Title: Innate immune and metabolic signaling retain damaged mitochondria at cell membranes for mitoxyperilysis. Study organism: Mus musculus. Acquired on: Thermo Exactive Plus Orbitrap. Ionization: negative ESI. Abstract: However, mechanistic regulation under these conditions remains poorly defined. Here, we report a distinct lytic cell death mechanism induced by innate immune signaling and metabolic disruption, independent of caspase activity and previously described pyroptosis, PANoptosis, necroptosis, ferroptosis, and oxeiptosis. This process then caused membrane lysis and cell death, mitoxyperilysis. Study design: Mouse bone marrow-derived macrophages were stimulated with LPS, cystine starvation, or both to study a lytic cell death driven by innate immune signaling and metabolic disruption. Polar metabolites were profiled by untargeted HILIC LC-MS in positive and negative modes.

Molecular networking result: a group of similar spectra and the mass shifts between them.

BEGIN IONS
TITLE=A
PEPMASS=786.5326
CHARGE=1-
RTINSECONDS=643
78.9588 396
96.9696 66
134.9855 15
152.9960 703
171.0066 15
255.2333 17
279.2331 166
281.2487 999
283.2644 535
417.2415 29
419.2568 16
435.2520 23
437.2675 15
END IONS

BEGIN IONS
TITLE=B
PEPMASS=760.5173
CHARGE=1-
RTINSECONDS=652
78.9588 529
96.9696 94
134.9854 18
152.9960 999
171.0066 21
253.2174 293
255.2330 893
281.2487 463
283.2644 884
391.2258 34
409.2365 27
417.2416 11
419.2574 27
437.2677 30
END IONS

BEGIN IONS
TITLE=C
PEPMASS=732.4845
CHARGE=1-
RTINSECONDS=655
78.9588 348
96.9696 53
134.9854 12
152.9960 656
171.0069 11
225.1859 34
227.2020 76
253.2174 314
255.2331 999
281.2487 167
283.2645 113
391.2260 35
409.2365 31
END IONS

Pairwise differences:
A - B: 26.0153 (+C2H2)
B - C: 28.0328 (+C2H4)

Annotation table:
A: C42H77NO10P-; most likely C42H78NO10P as [M-H]-. No structure assigned. Likely class: Glycerophospholipids.
B: C40H75NO10P-; most likely C40H76NO10P as [M-H]-. No structure assigned. Likely class: Glycerophospholipids.
C: C38H71NO10P-; most likely C38H72NO10P as [M-H]-. No structure assigned. Likely class: Glycerophospholipids. Confidence 0.94.
